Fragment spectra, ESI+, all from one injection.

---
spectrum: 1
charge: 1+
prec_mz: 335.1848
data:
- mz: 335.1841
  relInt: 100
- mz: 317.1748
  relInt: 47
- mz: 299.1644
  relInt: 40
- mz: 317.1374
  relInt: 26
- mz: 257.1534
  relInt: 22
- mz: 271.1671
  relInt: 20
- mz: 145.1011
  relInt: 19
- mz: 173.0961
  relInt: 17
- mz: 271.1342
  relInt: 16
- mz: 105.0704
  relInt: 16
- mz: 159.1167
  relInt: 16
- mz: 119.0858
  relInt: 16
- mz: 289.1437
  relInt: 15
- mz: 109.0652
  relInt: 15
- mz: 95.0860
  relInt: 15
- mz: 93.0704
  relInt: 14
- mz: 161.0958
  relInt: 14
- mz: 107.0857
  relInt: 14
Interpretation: Main product ions: 317.1748 C19H25O4+, 299.1644 C19H23O3+. Ion formula C19H27O5+; adduct and structure open. Retention 6.6 min.

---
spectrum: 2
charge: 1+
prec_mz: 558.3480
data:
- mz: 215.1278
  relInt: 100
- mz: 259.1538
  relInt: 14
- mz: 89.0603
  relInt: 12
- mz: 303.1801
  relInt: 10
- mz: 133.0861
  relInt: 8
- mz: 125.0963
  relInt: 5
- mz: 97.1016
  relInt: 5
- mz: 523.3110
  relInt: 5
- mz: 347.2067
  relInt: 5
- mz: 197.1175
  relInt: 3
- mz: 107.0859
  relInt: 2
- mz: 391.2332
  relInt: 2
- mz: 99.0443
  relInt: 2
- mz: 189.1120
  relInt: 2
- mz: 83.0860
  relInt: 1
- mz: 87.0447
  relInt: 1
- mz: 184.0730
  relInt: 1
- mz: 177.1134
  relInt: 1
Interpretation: C25H52NO12+; most likely C25H48O12 as [M+NH4]+. No structure assigned. Retention 6.6 min.
Possible structures for C25H48O12 [M+NH4]+ (probability): O=C(O)CCCCCCCC(=O)OCCOCCOCCOCCOCCOCCOCCOCCO (in silico): 0.13; O=C(CCCCCCCC(=O)OCCOCCOCCOCCO)OCCOCCOCCOCCO (in silico): 0.09; something else: 0.78

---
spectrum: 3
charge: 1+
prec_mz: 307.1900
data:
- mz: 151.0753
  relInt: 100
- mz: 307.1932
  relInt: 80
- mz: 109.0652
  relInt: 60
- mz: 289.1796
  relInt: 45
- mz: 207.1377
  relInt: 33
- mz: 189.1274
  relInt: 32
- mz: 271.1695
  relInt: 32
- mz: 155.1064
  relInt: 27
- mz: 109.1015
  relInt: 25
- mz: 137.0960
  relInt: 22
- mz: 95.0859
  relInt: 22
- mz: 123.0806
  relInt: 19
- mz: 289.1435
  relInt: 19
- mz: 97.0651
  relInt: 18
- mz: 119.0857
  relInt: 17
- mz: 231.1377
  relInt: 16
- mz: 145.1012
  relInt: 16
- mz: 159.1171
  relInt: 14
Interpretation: No annotation. Retention 6.7 min.

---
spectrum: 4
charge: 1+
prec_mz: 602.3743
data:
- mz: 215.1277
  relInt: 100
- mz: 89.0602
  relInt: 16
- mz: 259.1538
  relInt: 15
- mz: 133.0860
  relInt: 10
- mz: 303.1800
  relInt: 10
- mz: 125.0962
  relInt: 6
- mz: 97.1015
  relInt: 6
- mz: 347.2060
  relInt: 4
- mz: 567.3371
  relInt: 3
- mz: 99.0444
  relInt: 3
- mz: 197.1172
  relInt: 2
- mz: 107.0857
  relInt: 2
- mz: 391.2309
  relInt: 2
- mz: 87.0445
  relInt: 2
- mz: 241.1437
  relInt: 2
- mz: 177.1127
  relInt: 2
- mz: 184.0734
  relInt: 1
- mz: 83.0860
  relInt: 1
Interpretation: Fragment formulas: 215.1277 C11H19O4+, 89.0602 C4H9O2+. C27H56NO13+; most likely C27H52O13 as [M+NH4]+. No structure assigned. Retention 6.7 min.
Possible structures for C27H52O13 [M+NH4]+ (probability): O=C(O)CCCCCCCC(=O)OCCOCCOCCOCCOCCOCCOCCOCCOCCO (in silico): 0.15; O=C(CCCCCCCC(=O)OCCOCCOCCOCCOCCO)OCCOCCOCCOCCO (in silico): 0.07; something else: 0.78

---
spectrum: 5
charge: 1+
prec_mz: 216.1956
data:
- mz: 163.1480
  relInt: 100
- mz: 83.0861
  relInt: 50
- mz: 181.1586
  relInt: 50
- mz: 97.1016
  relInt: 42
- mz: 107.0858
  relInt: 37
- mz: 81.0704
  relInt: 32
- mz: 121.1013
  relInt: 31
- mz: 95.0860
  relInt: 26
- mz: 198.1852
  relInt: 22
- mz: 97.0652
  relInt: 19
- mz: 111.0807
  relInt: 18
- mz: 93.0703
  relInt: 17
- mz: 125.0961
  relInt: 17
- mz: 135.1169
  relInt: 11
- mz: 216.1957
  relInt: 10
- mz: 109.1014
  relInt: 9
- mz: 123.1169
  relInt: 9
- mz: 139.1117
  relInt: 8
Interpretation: Peaks explained: 181.1586 C12H21O+, 163.1480 C12H19+, 83.0861 C6H11+. Ion formula C12H26NO2+; adduct and structure open. Retention 6.7 min.

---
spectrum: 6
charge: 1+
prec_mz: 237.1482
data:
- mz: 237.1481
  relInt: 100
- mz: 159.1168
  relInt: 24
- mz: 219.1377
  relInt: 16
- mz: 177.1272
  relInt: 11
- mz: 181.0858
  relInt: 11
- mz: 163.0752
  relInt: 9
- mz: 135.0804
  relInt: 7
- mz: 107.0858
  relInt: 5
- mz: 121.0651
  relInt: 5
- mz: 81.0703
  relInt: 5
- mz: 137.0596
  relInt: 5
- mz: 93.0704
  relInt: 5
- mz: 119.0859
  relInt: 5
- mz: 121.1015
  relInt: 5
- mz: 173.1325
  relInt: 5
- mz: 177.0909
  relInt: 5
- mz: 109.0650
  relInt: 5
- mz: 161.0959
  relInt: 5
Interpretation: Fragments: 219.1377 C14H19O2+, 177.1272 C12H17O+, 159.1168 C12H15+. C14H21O3+; most likely C14H20O3 as [M+H]+. No structure assigned. Retention 6.7 min.

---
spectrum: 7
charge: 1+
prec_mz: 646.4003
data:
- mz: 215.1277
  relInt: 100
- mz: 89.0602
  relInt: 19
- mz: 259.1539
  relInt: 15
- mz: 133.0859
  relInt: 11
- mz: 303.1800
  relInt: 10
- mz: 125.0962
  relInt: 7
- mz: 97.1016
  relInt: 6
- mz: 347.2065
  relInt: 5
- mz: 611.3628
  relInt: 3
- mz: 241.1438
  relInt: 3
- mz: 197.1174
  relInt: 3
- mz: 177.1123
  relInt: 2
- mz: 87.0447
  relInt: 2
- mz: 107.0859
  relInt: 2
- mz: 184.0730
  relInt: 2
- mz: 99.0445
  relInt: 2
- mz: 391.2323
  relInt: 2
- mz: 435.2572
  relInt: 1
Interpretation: Peaks explained: 215.1277 C11H19O4+, 89.0602 C4H9O2+. C29H60NO14+; most likely C29H56O14 as [M+NH4]+. No structure assigned. Retention 6.8 min.
Possible structures for C29H56O14 [M+NH4]+ (probability): O=C(O)CCCCCCCC(=O)OCCOCCOCCOCCOCCOCCOCCOCCOCCOCCO (in silico): 0.16; something else: 0.84

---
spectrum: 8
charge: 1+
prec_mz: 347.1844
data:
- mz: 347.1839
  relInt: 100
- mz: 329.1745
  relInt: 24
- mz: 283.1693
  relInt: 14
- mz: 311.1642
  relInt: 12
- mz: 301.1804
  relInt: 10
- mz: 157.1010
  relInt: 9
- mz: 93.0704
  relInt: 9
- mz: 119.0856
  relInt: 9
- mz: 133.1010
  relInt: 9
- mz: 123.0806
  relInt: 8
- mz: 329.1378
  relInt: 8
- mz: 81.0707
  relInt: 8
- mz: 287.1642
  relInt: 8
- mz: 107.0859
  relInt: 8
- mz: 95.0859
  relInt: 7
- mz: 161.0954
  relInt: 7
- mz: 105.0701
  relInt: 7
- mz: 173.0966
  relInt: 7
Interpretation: Assigned ions: 329.1745 C20H25O4+, 311.1642 C20H23O3+, 301.1804 C19H25O3+, 283.1693 C19H23O2+, 157.1010 C12H13+, 93.0704 C7H9+. Ion formula C20H27O5+; adduct and structure open. Retention 6.8 min.

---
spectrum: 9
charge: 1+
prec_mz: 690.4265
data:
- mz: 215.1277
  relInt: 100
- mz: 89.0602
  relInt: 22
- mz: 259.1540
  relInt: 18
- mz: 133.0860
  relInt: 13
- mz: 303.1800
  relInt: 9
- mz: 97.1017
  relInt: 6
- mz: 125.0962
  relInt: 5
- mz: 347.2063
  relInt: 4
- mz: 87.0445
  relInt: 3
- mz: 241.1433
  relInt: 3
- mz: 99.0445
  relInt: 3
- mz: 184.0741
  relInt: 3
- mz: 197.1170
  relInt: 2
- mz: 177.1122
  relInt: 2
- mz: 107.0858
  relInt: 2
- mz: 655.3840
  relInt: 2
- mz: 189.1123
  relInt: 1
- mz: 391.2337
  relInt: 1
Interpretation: Fragment formulas: 215.1277 C11H19O4+, 89.0602 C4H9O2+. C31H64NO15+; most likely C31H60O15 as [M+NH4]+. No structure assigned. Retention 6.8 min.
Possible structures for C31H60O15 [M+NH4]+ (probability): O=C(O)CCCCCCCC(=O)OCCOCCOCCOCCOCCOCCOCCOCCOCCOCCOCCO (in silico): 0.20; something else: 0.80

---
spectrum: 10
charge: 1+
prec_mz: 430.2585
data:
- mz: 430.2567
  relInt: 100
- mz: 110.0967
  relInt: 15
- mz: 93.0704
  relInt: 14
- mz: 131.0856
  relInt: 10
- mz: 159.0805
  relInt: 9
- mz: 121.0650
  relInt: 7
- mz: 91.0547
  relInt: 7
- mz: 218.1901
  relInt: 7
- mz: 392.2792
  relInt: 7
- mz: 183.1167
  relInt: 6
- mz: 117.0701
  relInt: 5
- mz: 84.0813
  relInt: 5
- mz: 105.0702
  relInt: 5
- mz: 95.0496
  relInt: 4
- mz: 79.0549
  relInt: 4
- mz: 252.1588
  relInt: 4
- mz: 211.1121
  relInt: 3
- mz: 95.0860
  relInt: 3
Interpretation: Unknown. Retention 6.9 min.

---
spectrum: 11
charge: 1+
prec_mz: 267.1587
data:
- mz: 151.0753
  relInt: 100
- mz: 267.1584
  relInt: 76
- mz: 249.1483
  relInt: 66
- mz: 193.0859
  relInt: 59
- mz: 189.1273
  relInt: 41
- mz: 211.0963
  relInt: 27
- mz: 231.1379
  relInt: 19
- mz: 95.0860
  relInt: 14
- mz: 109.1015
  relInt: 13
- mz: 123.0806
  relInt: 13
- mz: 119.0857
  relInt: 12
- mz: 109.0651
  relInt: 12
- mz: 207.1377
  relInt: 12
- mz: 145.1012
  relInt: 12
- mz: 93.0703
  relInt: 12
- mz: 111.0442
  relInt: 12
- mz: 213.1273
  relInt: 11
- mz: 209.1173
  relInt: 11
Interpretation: Main product ions: 249.1483 C15H21O3+, 151.0753 C9H11O2+. C15H23O4+; most likely C15H22O4 as [M+H]+. No structure assigned. Retention 6.9 min.

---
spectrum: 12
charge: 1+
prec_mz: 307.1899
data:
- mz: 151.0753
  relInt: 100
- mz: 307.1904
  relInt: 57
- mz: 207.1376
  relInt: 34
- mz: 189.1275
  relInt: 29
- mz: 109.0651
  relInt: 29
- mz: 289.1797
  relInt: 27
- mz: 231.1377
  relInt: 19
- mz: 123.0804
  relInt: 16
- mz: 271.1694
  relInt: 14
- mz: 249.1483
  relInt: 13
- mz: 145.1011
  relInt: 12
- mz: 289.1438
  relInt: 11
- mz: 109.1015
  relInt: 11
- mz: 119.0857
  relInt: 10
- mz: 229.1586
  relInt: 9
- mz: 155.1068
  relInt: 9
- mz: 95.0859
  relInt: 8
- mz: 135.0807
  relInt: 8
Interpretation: Fragments: 207.1376 C13H19O2+, 189.1275 C13H17O+, 151.0753 C9H11O2+. Ion formula C18H27O4+; adduct and structure open. Retention 6.9 min.

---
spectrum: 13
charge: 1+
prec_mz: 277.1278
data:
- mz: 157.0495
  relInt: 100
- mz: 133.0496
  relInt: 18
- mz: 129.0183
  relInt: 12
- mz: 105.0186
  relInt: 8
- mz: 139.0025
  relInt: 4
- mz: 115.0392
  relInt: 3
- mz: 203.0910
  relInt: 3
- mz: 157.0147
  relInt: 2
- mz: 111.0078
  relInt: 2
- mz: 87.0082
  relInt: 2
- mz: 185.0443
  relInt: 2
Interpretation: Losses: C3H6O2 (methyl acetate or propionic acid) to 203.0910. Triethyl citrate, C12H20O7, [M+H]+, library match (level 2). SMILES CCOC(=O)CC(O)(CC(=O)OCC)C(=O)OCC. Belongs to Organic acids and derivatives / Carboxylic acids and derivatives. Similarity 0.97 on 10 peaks. Retention 7.0 min.

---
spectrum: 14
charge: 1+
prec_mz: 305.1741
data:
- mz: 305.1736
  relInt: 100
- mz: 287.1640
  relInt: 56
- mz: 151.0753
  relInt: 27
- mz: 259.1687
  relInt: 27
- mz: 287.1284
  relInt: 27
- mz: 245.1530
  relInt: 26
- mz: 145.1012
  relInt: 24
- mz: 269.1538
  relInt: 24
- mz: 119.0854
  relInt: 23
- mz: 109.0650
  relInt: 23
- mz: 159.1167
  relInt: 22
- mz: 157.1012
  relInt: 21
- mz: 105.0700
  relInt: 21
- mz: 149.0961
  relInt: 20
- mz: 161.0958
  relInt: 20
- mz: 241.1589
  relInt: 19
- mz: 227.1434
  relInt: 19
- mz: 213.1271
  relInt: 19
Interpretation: Peaks explained: 287.1640 C18H23O3+, 151.0753 C9H11O2+, 145.1012 C11H13+. Ion formula C18H25O4+; adduct and structure open. Retention 7.0 min.

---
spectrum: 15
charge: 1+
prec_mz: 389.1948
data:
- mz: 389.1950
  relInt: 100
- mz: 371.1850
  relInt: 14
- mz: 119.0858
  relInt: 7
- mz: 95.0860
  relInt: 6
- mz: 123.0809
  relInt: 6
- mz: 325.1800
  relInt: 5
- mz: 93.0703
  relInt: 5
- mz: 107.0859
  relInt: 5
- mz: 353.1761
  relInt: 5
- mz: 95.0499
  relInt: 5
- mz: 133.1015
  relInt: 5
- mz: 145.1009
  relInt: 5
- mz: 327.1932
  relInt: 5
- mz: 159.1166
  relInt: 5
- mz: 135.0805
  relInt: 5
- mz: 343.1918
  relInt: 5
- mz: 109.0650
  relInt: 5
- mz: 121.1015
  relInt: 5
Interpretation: Main product ions: 371.1850 C22H27O5+, 119.0858 C9H11+, 95.0860 C7H11+. Best ion formula, uncertain: C22H29O6+. Retention 7.1 min.

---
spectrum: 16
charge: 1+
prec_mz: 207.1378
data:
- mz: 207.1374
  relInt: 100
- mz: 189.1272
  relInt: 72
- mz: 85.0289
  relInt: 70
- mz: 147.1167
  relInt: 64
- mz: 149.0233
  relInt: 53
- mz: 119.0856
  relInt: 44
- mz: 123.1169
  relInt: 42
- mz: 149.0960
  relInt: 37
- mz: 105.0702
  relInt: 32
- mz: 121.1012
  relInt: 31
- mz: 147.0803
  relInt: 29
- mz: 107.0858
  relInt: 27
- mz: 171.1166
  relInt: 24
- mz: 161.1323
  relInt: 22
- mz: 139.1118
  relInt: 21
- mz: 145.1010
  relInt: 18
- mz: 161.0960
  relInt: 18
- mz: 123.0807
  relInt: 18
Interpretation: Assigned ions: 189.1272 C13H17O+, 85.0289 C4H5O2+. Ion formula C13H19O2+; adduct and structure open. Retention 7.1 min.

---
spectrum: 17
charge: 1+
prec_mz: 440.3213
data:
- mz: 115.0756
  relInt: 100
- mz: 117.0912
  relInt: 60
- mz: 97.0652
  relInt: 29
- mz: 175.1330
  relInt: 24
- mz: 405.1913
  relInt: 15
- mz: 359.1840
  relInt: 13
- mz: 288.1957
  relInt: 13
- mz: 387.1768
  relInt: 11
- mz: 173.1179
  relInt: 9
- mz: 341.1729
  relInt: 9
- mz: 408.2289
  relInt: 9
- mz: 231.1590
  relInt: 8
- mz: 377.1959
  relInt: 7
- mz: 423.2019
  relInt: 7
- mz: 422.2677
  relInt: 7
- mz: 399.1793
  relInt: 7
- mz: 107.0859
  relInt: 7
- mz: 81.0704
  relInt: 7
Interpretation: Peaks explained: 231.1590 C12H23O4+, 175.1330 C9H19O3+, 173.1179 C9H17O3+, 117.0912 C6H13O2+, 115.0756 C6H11O2+, 97.0652 C6H9O+. C21H46NO8+; most likely C21H42O8 as [M+NH4]+. No structure assigned. Likely class: Organooxygen compounds. Retention 7.2 min.

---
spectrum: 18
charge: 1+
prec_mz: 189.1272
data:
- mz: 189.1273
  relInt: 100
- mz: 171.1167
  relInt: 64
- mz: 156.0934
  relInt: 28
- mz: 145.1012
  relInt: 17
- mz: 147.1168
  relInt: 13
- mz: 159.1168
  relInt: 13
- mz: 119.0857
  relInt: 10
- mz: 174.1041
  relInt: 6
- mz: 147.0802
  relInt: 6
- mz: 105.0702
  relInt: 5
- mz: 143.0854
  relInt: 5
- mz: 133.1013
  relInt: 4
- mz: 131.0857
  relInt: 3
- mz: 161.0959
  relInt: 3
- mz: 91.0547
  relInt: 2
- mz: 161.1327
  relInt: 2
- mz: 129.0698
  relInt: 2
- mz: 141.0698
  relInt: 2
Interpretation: Main product ions: 171.1167 C13H15+, 147.1168 C11H15+, 145.1012 C11H13+. Ion formula C13H17O+; adduct and structure open. Retention 7.2 min.

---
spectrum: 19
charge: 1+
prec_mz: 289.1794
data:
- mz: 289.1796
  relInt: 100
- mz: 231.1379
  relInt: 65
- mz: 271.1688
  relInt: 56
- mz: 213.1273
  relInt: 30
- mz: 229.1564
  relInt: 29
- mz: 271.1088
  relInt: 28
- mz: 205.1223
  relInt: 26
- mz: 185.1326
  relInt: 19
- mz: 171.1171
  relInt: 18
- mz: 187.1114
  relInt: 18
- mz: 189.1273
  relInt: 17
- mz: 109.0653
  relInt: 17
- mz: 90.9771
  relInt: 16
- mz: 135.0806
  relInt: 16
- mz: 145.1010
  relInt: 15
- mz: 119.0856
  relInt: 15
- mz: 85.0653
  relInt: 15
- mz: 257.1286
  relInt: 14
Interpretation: Fragment formulas: 271.1688 C18H23O2+, 231.1379 C15H19O2+. Ion formula C18H25O3+; adduct and structure open. Retention 7.2 min.

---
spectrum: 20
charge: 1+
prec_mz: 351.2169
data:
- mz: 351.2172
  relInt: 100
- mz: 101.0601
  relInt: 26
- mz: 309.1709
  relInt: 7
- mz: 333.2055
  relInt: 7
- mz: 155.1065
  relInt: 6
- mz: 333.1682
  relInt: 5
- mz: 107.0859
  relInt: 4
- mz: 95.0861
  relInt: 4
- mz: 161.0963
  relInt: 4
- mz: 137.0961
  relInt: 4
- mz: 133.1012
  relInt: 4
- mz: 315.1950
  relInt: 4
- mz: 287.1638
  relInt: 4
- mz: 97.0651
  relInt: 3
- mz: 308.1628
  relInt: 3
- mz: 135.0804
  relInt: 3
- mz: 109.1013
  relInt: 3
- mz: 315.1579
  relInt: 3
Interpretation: Fragment formulas: 309.1709 C17H25O5+, 155.1065 C9H15O2+, 101.0601 C5H9O2+. Ion formula C20H31O5+; adduct and structure open. Retention 7.2 min.

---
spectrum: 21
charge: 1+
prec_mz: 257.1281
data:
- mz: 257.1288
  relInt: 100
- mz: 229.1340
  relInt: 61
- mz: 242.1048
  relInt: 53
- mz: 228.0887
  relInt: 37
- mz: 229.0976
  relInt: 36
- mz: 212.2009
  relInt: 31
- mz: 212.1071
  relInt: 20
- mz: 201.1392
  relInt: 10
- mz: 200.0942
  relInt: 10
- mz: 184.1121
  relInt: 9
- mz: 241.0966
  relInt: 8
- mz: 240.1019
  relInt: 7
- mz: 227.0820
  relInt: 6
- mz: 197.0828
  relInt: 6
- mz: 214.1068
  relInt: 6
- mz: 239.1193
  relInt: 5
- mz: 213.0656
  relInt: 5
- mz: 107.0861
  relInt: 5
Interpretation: Fragment formulas: 229.1340 C14H17N2O+, 229.0976 C13H13N2O2+. Ion formula C15H17N2O2+; adduct and structure open. Retention 7.2 min.

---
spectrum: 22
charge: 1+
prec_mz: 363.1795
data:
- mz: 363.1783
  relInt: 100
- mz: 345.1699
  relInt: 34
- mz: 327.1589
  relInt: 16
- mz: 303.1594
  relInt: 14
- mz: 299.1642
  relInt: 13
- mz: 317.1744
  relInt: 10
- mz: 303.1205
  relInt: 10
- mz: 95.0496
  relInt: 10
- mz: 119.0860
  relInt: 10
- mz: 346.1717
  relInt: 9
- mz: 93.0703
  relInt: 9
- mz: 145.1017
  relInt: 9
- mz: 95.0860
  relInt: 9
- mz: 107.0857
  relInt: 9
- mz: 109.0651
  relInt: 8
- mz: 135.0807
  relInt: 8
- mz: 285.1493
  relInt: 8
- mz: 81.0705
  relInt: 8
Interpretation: Unassigned. Retention 7.2 min.

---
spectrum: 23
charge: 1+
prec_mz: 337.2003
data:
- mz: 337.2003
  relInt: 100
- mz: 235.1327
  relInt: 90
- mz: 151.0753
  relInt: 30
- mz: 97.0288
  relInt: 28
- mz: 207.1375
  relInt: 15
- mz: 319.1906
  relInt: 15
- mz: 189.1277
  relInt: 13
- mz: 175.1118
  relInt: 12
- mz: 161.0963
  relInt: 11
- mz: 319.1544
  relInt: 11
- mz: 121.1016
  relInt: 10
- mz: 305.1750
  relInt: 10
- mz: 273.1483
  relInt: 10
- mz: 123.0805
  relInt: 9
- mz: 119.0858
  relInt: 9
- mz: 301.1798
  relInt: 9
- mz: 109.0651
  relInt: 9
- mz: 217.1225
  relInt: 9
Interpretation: Fragments: 235.1327 C14H19O3+, 151.0753 C9H11O2+, 97.0288 C5H5O2+. Ion formula C19H29O5+; adduct and structure open. Retention 7.4 min.

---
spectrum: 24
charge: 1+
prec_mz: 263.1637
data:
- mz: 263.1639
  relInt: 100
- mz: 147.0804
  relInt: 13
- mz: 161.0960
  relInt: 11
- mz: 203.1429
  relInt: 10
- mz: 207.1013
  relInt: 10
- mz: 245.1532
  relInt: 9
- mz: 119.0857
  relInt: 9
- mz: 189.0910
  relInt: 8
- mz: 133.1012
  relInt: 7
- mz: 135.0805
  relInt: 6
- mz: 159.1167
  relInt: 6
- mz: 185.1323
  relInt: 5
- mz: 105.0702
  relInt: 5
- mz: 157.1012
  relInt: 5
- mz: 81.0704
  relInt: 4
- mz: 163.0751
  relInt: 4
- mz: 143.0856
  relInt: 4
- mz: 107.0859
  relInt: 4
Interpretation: Fragment formulas: 203.1429 C14H19O+, 161.0960 C11H13O+, 147.0804 C10H11O+. Ion formula C16H23O3+; adduct and structure open. Retention 7.5 min.

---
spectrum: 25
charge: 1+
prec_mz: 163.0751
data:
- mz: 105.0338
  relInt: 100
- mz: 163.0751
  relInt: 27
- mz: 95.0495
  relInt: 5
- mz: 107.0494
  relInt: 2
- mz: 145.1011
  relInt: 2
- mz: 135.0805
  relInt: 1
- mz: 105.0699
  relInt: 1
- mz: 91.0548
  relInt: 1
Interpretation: Assigned ions: 105.0338 C7H5O+, 95.0495 C6H7O+. Ion formula C10H11O2+; adduct and structure open. Retention 7.5 min.

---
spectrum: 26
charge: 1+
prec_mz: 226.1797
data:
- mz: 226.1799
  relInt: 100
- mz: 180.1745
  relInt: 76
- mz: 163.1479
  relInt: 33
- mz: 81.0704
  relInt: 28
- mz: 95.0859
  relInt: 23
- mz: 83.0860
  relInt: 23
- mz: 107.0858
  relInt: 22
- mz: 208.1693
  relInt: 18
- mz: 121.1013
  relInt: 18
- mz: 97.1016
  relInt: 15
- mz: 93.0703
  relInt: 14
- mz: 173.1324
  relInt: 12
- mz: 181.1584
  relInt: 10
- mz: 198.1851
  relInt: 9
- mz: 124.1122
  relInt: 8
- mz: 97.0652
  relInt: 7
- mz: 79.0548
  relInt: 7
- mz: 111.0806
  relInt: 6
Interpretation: Main product ions: 180.1745 C12H22N+, 163.1479 C12H19+. Level 3: related to the [M+H-H2O]+ ion of Brassylic acid, O=C(O)CCCCCCCCCCCC(=O)O, with +HN -O (-0.9840 Da). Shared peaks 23, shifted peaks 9. That gives C13H24NO2+. Most simply O replaced by NH (such as acid to amide), position undetermined. The link is tentative. Retention 7.5 min.

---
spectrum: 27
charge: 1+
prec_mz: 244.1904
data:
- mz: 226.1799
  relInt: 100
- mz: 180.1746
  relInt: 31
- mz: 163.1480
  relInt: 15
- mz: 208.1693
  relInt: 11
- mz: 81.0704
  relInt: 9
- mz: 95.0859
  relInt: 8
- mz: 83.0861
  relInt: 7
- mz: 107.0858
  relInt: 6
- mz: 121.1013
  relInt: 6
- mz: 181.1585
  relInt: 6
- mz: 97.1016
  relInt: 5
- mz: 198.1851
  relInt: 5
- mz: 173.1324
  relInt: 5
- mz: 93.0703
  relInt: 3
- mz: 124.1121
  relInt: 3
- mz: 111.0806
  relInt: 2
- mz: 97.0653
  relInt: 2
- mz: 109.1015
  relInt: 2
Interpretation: Fragment formulas: 226.1799 C13H24NO2+, 208.1693 C13H22NO+, 180.1746 C12H22N+, 163.1480 C12H19+, 95.0859 C7H11+, 81.0704 C6H9+. C13H26NO3+; most likely C13H25NO3 as [M+H]+. No structure assigned. Likely class: Fatty Acyls. Retention 7.6 min.
Possible structures for C13H25NO3 [M+H]+ (probability): 13-amino-13-oxotridecanoic acid, NC(=O)CCCCCCCCCCCC(=O)O (in silico): 0.21; something else: 0.79

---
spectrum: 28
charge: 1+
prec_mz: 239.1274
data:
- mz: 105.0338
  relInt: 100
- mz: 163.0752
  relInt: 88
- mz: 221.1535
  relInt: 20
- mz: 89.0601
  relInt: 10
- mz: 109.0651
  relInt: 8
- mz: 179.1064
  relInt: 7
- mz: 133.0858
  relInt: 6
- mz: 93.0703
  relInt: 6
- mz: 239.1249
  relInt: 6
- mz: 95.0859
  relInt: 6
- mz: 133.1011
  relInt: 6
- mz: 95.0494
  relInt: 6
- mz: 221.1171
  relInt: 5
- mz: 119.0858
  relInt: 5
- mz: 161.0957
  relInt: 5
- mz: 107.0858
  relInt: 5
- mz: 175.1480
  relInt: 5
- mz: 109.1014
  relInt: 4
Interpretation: Peaks explained: 163.0752 C10H11O2+, 105.0338 C7H5O+. C13H19O4+; most likely C13H18O4 as [M+H]+. No structure assigned. Likely class: Benzene and substituted derivatives. Retention 7.7 min.

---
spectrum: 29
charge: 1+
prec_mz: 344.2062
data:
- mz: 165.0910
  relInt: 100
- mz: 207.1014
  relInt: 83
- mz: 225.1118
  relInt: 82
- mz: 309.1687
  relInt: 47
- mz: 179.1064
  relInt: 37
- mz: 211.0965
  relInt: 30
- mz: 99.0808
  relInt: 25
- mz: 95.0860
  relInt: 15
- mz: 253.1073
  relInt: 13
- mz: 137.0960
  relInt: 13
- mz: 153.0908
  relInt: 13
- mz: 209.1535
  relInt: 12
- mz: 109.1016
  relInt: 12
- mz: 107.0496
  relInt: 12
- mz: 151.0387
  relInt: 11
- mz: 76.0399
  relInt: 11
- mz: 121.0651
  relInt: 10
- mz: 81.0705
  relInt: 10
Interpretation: Peaks explained: 225.1118 C12H17O4+, 165.0910 C10H13O2+. C17H30NO6+; most likely C17H26O6 as [M+NH4]+. No structure assigned. Retention 7.7 min.

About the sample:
Source given for the study: environmental samples
Mass spectrometer: Q Exactive
Preparation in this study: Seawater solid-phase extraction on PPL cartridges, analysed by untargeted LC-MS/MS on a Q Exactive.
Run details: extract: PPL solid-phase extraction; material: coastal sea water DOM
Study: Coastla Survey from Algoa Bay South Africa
